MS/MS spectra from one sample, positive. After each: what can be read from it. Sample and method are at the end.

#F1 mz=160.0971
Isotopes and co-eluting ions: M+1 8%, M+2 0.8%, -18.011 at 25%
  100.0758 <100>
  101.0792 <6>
Ion C7H14NO3+, likely [M+H]+ of C7H13NO3; structure open. Confidence 0.99. It comes off at 207 s. Collision energy 35.
Structure candidates for C7H13NO3 [M+H]+, most likely first: 0.36 C2:0 N-Acyl 5-aminovaleric acid, CC(=O)NCCCCC(=O)O; 0.64 other
Annotated peaks: 100.0758 = C5H10NO+ (C2H4O2 lost)

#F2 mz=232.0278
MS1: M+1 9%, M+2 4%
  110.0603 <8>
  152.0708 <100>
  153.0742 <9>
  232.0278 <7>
Paracetamol sulfate, CC(=O)Nc1ccc(OS(=O)(=O)O)cc1; C8H9NO5S, [M+H]+. No standard was run. Class: Organic sulfuric acids and derivatives. Confidence 0.91. It comes off at 206 s. Collision energy 35.
Structure candidates for C8H9NO5S [M+H]+, most likely first: 0.91 Paracetamol sulfate, CC(=O)Nc1ccc(OS(=O)(=O)O)cc1; 0.09 other
Annotated peaks: 232.0278 = C8H10NO5S+ (precursor); 152.0708 = C8H10NO2+ (SO3 lost); 110.0603 = C6H8NO+

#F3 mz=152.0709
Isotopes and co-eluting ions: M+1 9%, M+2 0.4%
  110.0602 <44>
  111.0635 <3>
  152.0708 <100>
Ion formula C8H10NO2+; adduct and structure open. May be an in-source fragment. Confidence 1.00. It comes off at 207 s. Collision energy 35.
Annotated peaks: 152.0708 = C8H10NO2+ (precursor); 110.0602 = C6H8NO+ (C2H2O lost)

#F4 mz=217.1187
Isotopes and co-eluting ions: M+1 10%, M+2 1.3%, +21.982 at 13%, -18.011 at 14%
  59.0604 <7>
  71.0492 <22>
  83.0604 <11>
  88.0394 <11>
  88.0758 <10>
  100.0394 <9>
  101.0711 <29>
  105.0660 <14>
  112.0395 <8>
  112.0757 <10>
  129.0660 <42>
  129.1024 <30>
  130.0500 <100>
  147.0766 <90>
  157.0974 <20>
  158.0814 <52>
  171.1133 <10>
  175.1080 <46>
Ion C9H17N2O4+, likely [M+H]+ of C9H16N2O4; structure open. Confidence 1.00. It comes off at 202 s. Collision energy 35.
Annotated peaks: 175.1080 = C7H15N2O3+ (C2H2O lost); 171.1133 = C8H15N2O2+ (CH2O2 lost); 158.0814 = C7H12NO3+ (C2H5NO lost); 157.0974 = C7H13N2O2+ (C2H4O2 lost); 147.0766 = C5H11N2O3+ (C4H6O lost); 130.0500 = C5H8NO3+ (C4H9NO lost); 129.1024 = C6H13N2O+ (C3H4O3 lost); 129.0660 = C5H9N2O2+ (C4H8O2 lost); 112.0757 = C6H10NO+; 112.0395 = C5H6NO2+; 105.0660 = C3H9N2O2+; 101.0711 = C4H9N2O+; 100.0394 = C4H6NO2+; 88.0758 = C4H10NO+; 88.0394 = C3H6NO2+; 83.0604 = C4H7N2+; 71.0492 = C4H7O+; 59.0604 = C2H7N2+

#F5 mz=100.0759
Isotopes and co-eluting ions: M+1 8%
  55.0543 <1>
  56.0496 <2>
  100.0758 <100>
Ion formula C5H10NO+; adduct and structure open. Confidence 1.00. It comes off at 206 s. Collision energy 35.
Annotated peaks: 100.0758 = C5H10NO+ (precursor); 56.0496 = C3H6N+ (C2H4O lost); 55.0543 = C4H7+ (CH3NO lost)

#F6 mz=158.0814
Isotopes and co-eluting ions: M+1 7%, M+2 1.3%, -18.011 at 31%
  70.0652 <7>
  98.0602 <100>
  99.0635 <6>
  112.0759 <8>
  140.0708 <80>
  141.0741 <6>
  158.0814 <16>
Ion formula C7H12NO3+; adduct and structure open. Confidence 1.00. It comes off at 200 s. Collision energy 35.
Annotated peaks: 158.0814 = C7H12NO3+ (precursor); 140.0708 = C7H10NO2+ (H2O lost); 112.0759 = C6H10NO+ (CH2O2 lost); 98.0602 = C5H8NO+ (C2H4O2 lost); 70.0652 = C4H8N+ (C3H4O3 lost)

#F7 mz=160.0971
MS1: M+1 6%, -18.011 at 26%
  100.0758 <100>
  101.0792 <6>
Ion C7H14NO3+, likely [M+H]+ of C7H13NO3; structure open. Confidence 0.99. It comes off at 208 s. Collision energy 35.
Structure candidates for C7H13NO3 [M+H]+, most likely first: 0.36 C2:0 N-Acyl 5-aminovaleric acid, CC(=O)NCCCCC(=O)O; 0.64 other
Annotated peaks: 100.0758 = C5H10NO+ (C2H4O2 lost)

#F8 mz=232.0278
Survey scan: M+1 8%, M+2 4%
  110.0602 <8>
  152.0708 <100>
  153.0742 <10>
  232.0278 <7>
Paracetamol sulfate, CC(=O)Nc1ccc(OS(=O)(=O)O)cc1; C8H9NO5S, [M+H]+. No standard was run. Confidence 0.91. It comes off at 209 s. Collision energy 35.
Structure candidates for C8H9NO5S [M+H]+, most likely first: 0.91 Paracetamol sulfate, CC(=O)Nc1ccc(OS(=O)(=O)O)cc1; 0.09 other
Annotated peaks: 232.0278 = C8H10NO5S+ (precursor); 152.0708 = C8H10NO2+ (SO3 lost); 110.0602 = C6H8NO+

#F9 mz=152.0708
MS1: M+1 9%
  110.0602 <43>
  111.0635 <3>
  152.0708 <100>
Ion formula C8H10NO2+; adduct and structure open. May be an in-source fragment. Confidence 1.00. It comes off at 209 s. Collision energy 35.
Annotated peaks: 152.0708 = C8H10NO2+ (precursor); 110.0602 = C6H8NO+ (C2H2O lost)

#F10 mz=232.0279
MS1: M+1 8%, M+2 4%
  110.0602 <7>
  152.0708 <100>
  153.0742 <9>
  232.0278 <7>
Paracetamol sulfate, CC(=O)Nc1ccc(OS(=O)(=O)O)cc1; C8H9NO5S, [M+H]+. No standard was run. Confidence 0.91. It comes off at 205 s. Collision energy 35.
Structure candidates for C8H9NO5S [M+H]+, most likely first: 0.91 Paracetamol sulfate, CC(=O)Nc1ccc(OS(=O)(=O)O)cc1; 0.09 other
Annotated peaks: 232.0278 = C8H10NO5S+ (precursor); 152.0708 = C8H10NO2+ (SO3 lost); 110.0602 = C6H8NO+

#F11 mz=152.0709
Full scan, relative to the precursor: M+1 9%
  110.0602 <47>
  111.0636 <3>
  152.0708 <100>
Ion formula C8H10NO2+; adduct and structure open. May be an in-source fragment. Confidence 1.00. It comes off at 206 s. Collision energy 35.
Annotated peaks: 152.0708 = C8H10NO2+ (precursor); 110.0602 = C6H8NO+ (C2H2O lost)

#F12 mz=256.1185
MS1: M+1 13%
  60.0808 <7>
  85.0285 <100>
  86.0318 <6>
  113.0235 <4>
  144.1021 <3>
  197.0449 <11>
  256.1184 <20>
Ion formula C12H18NO5+; adduct and structure open. Confidence 0.99. It comes off at 201 s. Collision energy 35.
Annotated peaks: 256.1184 = C12H18NO5+ (precursor); 197.0449 = C9H9O5+ (C3H9N lost); 85.0285 = C4H5O2+; 60.0808 = C3H10N+

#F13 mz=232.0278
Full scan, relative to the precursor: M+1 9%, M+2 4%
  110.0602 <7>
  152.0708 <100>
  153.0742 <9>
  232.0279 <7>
Paracetamol sulfate, CC(=O)Nc1ccc(OS(=O)(=O)O)cc1; C8H9NO5S, [M+H]+. No standard was run. Confidence 0.91. It comes off at 207 s. Collision energy 35.
Structure candidates for C8H9NO5S [M+H]+, most likely first: 0.91 Paracetamol sulfate, CC(=O)Nc1ccc(OS(=O)(=O)O)cc1; 0.09 other
Annotated peaks: 232.0279 = C8H10NO5S+ (precursor); 152.0708 = C8H10NO2+ (SO3 lost); 110.0602 = C6H8NO+

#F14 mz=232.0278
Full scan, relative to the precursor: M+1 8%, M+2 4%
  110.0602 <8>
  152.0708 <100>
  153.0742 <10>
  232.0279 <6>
Paracetamol sulfate, CC(=O)Nc1ccc(OS(=O)(=O)O)cc1; C8H9NO5S, [M+H]+. No standard was run. Confidence 0.91. It comes off at 203 s. Collision energy 35.
Structure candidates for C8H9NO5S [M+H]+, most likely first: 0.91 Paracetamol sulfate, CC(=O)Nc1ccc(OS(=O)(=O)O)cc1; 0.09 other
Annotated peaks: 232.0279 = C8H10NO5S+ (precursor); 152.0708 = C8H10NO2+ (SO3 lost); 110.0602 = C6H8NO+

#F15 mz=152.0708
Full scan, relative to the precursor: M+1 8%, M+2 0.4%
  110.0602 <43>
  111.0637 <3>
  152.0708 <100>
Ion formula C8H10NO2+; adduct and structure open. May be an in-source fragment. Confidence 1.00. It comes off at 208 s. Collision energy 35.
Annotated peaks: 152.0708 = C8H10NO2+ (precursor); 110.0602 = C6H8NO+ (C2H2O lost)

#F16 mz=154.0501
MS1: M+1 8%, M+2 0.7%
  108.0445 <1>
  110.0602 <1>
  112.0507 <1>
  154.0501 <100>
Ion formula C7H8NO3+; adduct and structure open. Confidence 0.98. It comes off at 208 s. Collision energy 35.
Annotated peaks: 154.0501 = C7H8NO3+ (precursor); 110.0602 = C6H8NO+ (CO2 lost); 108.0445 = C6H6NO+ (CH2O2 lost)

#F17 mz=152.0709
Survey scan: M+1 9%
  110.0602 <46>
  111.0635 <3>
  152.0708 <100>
Ion formula C8H10NO2+; adduct and structure open. May be an in-source fragment. Confidence 1.00. It comes off at 205 s. Collision energy 35.
Annotated peaks: 152.0708 = C8H10NO2+ (precursor); 110.0602 = C6H8NO+ (C2H2O lost)

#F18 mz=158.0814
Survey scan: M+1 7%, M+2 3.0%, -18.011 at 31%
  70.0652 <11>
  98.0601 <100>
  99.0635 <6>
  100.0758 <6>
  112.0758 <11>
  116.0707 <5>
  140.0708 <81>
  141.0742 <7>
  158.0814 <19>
Ion formula C7H12NO3+; adduct and structure open. Confidence 1.00. It comes off at 204 s. Collision energy 35.
Annotated peaks: 158.0814 = C7H12NO3+ (precursor); 140.0708 = C7H10NO2+ (H2O lost); 116.0707 = C5H10NO2+ (C2H2O lost); 112.0758 = C6H10NO+ (CH2O2 lost); 100.0758 = C5H10NO+ (C2H2O2 lost); 98.0601 = C5H8NO+ (C2H4O2 lost); 70.0652 = C4H8N+ (C3H4O3 lost)

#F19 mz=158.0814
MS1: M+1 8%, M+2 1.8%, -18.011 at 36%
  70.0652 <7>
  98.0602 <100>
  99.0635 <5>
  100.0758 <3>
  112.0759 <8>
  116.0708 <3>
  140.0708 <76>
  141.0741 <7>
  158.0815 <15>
Ion formula C7H12NO3+; adduct and structure open. Confidence 1.00. It comes off at 203 s. Collision energy 35.
Annotated peaks: 158.0815 = C7H12NO3+ (precursor); 140.0708 = C7H10NO2+ (H2O lost); 112.0759 = C6H10NO+ (CH2O2 lost); 98.0602 = C5H8NO+ (C2H4O2 lost); 70.0652 = C4H8N+ (C3H4O3 lost)

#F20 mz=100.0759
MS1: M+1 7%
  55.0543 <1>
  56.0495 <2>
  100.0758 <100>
Ion formula C5H10NO+; adduct and structure open. Confidence 1.00. It comes off at 204 s. Collision energy 35.
Annotated peaks: 100.0758 = C5H10NO+ (precursor); 56.0495 = C3H6N+ (C2H4O lost); 55.0543 = C4H7+ (CH3NO lost)

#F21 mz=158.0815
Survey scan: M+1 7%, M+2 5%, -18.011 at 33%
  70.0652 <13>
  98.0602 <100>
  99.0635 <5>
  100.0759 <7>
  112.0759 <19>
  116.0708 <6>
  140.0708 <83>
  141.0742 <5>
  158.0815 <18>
Ion formula C7H12NO3+; adduct and structure open. Confidence 1.00. It comes off at 205 s. Collision energy 35.
Annotated peaks: 158.0815 = C7H12NO3+ (precursor); 140.0708 = C7H10NO2+ (H2O lost); 116.0708 = C5H10NO2+ (C2H2O lost); 112.0759 = C6H10NO+ (CH2O2 lost); 100.0759 = C5H10NO+ (C2H2O2 lost); 98.0602 = C5H8NO+ (C2H4O2 lost); 70.0652 = C4H8N+ (C3H4O3 lost)

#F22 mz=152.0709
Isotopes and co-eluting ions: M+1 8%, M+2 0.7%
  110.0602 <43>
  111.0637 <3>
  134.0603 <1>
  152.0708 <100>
Ion formula C8H10NO2+; adduct and structure open. May be an in-source fragment. Confidence 1.00. It comes off at 204 s. Collision energy 35.
Annotated peaks: 152.0708 = C8H10NO2+ (precursor); 110.0602 = C6H8NO+ (C2H2O lost)

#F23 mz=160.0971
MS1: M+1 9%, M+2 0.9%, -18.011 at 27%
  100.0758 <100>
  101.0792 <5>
Ion C7H14NO3+, likely [M+H]+ of C7H13NO3; structure open. Confidence 0.99. It comes off at 205 s. Collision energy 35.
Structure candidates for C7H13NO3 [M+H]+, most likely first: 0.36 C2:0 N-Acyl 5-aminovaleric acid, CC(=O)NCCCCC(=O)O; 0.64 other
Annotated peaks: 100.0758 = C5H10NO+ (C2H4O2 lost)

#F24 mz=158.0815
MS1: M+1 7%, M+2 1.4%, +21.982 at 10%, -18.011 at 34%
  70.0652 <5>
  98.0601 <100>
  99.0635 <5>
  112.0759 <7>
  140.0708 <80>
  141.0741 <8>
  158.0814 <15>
Ion formula C7H12NO3+; adduct and structure open. Confidence 1.00. It comes off at 200 s. Collision energy 35.
Annotated peaks: 158.0814 = C7H12NO3+ (precursor); 140.0708 = C7H10NO2+ (H2O lost); 112.0759 = C6H10NO+ (CH2O2 lost); 98.0601 = C5H8NO+ (C2H4O2 lost); 70.0652 = C4H8N+ (C3H4O3 lost)

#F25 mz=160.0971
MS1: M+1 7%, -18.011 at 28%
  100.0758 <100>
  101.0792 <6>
Ion C7H14NO3+, likely [M+H]+ of C7H13NO3; structure open. Confidence 0.99. It comes off at 207 s. Collision energy 35.
Structure candidates for C7H13NO3 [M+H]+, most likely first: 0.36 C2:0 N-Acyl 5-aminovaleric acid, CC(=O)NCCCCC(=O)O; 0.64 other
Annotated peaks: 100.0758 = C5H10NO+ (C2H4O2 lost)

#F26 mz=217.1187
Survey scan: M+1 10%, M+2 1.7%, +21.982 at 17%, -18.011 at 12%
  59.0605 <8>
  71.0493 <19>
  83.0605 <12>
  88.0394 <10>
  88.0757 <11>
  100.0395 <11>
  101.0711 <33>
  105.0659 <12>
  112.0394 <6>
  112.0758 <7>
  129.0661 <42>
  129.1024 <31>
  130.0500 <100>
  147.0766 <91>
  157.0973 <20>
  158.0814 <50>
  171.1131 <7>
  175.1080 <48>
Ion C9H17N2O4+, likely [M+H]+ of C9H16N2O4; structure open. Confidence 1.00. It comes off at 201 s. Collision energy 35.
Annotated peaks: 175.1080 = C7H15N2O3+ (C2H2O lost); 171.1131 = C8H15N2O2+ (CH2O2 lost); 158.0814 = C7H12NO3+ (C2H5NO lost); 157.0973 = C7H13N2O2+ (C2H4O2 lost); 147.0766 = C5H11N2O3+ (C4H6O lost); 130.0500 = C5H8NO3+ (C4H9NO lost); 129.1024 = C6H13N2O+ (C3H4O3 lost); 129.0661 = C5H9N2O2+ (C4H8O2 lost); 112.0758 = C6H10NO+; 112.0394 = C5H6NO2+; 105.0659 = C3H9N2O2+; 101.0711 = C4H9N2O+; 100.0395 = C4H6NO2+; 88.0757 = C4H10NO+; 88.0394 = C3H6NO2+; 83.0605 = C4H7N2+; 71.0493 = C4H7O+; 59.0605 = C2H7N2+

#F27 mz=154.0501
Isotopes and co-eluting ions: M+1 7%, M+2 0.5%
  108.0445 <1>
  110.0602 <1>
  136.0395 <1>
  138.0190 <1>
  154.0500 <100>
Ion C7H8NO3+, likely [M+H]+ of C7H7NO3; structure open. Confidence 0.98. It comes off at 202 s. Collision energy 35.
Structure candidates for C7H7NO3 [M+H]+, most likely first: 0.17 5-Aminosalicylic acid, Nc1ccc(O)c(C(=O)O)c1; 0.06 3-amino-4-hydroxybenzoic acid, Nc1cc(C(=O)O)ccc1O; 0.06 1-Methyl-6-oxo-1,6-dihydropyridine-3-carboxylic acid, Cn1cc(C(=O)O)ccc1=O; 0.71 other
Annotated peaks: 154.0500 = C7H8NO3+ (precursor); 138.0190 = C6H4NO3+ (CH4 lost); 136.0395 = C7H6NO2+ (H2O lost); 110.0602 = C6H8NO+ (CO2 lost); 108.0445 = C6H6NO+ (CH2O2 lost)

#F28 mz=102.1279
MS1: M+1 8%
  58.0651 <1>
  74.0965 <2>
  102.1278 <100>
Ion C6H16N+, likely [M+H]+ of C6H15N; structure open. Confidence 0.91. It comes off at 207 s. Collision energy 35.
Structure candidates for C6H15N [M+H]+, most likely first: 0.45 Triethylamine, CCN(CC)CC; 0.55 other
Annotated peaks: 102.1278 = C6H16N+ (precursor); 74.0965 = C4H12N+ (C2H4 lost); 58.0651 = C3H8N+ (C3H8 lost)

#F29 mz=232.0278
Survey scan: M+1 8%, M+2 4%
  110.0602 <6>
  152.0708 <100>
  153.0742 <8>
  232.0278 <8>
Paracetamol sulfate, CC(=O)Nc1ccc(OS(=O)(=O)O)cc1; C8H9NO5S, [M+H]+. No standard was run. Confidence 0.91. It comes off at 204 s. Collision energy 35.
Structure candidates for C8H9NO5S [M+H]+, most likely first: 0.91 Paracetamol sulfate, CC(=O)Nc1ccc(OS(=O)(=O)O)cc1; 0.09 other
Annotated peaks: 232.0278 = C8H10NO5S+ (precursor); 152.0708 = C8H10NO2+ (SO3 lost); 110.0602 = C6H8NO+

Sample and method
Acquired on: Thermo Orbitrap Exploris 480
Preparation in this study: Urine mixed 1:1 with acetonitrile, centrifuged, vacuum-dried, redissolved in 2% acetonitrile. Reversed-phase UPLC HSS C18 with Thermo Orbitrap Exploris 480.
Sample: run type: pooled QC; material: Urine; sample source: Solvent Mixture; chromatography: Reversed phase; ACQUITY UPLC HSS C18 (100 x 2.1mm,1.8um)
Project: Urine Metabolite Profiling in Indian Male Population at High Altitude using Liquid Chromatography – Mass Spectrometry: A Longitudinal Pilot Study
